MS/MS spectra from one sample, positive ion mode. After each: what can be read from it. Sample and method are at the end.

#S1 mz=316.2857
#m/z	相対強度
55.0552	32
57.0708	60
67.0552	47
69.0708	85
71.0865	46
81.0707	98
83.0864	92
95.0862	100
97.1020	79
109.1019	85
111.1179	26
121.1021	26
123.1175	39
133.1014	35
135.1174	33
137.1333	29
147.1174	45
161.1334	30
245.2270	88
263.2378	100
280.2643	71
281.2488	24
Ion formula C18H38NO3+; adduct and structure open. Confidence 1.00. Observed at 600 s.
Assigned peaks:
55.0552 = C4H7+
57.0708 = C4H9+
67.0552 = C5H7+
69.0708 = C5H9+
71.0865 = C5H11+
81.0707 = C6H9+
83.0864 = C6H11+
95.0862 = C7H11+
97.1020 = C7H13+
109.1019 = C8H13+
111.1179 = C8H15+
121.1021 = C9H13+
123.1175 = C9H15+
133.1014 = C10H13+
135.1174 = C10H15+
137.1333 = C10H17+
147.1174 = C11H15+
161.1334 = C12H17+
245.2270 = C18H29+
263.2378 = C18H31O+
280.2643 = C18H34NO+
281.2488 = C18H33O2+

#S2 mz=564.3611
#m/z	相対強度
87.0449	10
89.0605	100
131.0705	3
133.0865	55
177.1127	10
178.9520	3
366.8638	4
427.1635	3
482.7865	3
C24H50O13, [M+NH4]+: dodecaethylene glycol or an isomer (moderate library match). OCCOCCOCCOCCOCCOCCOCCOCCOCCOCCOCCOCCO. (Organooxygen compounds). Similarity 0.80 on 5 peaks. Observed at 307 s.
Assigned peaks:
87.0449 = C4H7O2+
89.0605 = C4H9O2+
131.0705 = C6H11O3+
133.0865 = C6H13O3+
177.1127 = C8H17O4+

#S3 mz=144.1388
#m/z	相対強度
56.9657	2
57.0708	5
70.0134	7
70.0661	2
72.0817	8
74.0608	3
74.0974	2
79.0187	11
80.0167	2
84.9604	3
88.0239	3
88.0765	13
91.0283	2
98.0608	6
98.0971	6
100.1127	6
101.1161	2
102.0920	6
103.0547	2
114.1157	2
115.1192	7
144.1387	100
Likely formula C8H17NO ([M+H]+, ion C8H18NO+). Confidence 0.94. Observed at 435 s.
Assigned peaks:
57.0708 = C4H9+
70.0661 = C4H8N+
72.0817 = C4H10N+
74.0608 = C3H8NO+
74.0974 = C4H12N+
88.0765 = C4H10NO+
98.0971 = C6H12N+
100.1127 = C6H14N+
102.0920 = C5H12NO+
144.1387 = C8H18NO+ precursor

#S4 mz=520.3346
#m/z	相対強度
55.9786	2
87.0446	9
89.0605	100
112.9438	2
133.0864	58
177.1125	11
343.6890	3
undecaethylene glycol, OCCOCCOCCOCCOCCOCCOCCOCCOCCOCCOCCO; C22H46O12, [M+NH4]+. No standard was run. Likely class: Organooxygen compounds. Confidence 0.96. Observed at 295 s.
Assigned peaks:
87.0446 = C4H7O2+
89.0605 = C4H9O2+ from *CCOCCO
133.0864 = C6H13O3+ from *CCOCCOCCO
177.1125 = C8H17O4+ from *CCOCCOCCOCCO
Chance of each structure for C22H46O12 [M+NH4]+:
undecaethylene glycol, OCCOCCOCCOCCOCCOCCOCCOCCOCCOCCOCCO: 96%
not listed: 4%

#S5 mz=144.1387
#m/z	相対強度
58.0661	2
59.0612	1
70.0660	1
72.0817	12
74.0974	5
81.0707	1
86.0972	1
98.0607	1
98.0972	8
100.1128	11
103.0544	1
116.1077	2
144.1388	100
Likely formula C8H17NO ([M+H]+, ion C8H18NO+). Confidence 0.92. Observed at 695 s.
Assigned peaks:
58.0661 = C3H8N+
70.0660 = C4H8N+
72.0817 = C4H10N+
74.0974 = C4H12N+
81.0707 = C6H9+
86.0972 = C5H12N+
98.0972 = C6H12N+
100.1128 = C6H14N+
116.1077 = C6H14NO+
144.1388 = C8H18NO+ precursor
Chance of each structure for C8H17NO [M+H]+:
3-(diethylamino)butan-2-one, CCN(CC)C(C)C(C)=O: 26%
not listed: 74%

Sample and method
Organism or sample type: Bacteroides thetaiotaomicron
Instrument: Q Exactive
Strain: VPI-5482
Treatment: chemical mixture added
Extract: methanol-water 1:1
Time: 0 h
Method: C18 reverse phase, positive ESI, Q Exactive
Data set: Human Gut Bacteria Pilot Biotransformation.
Keywords: biotransformation, hamburger
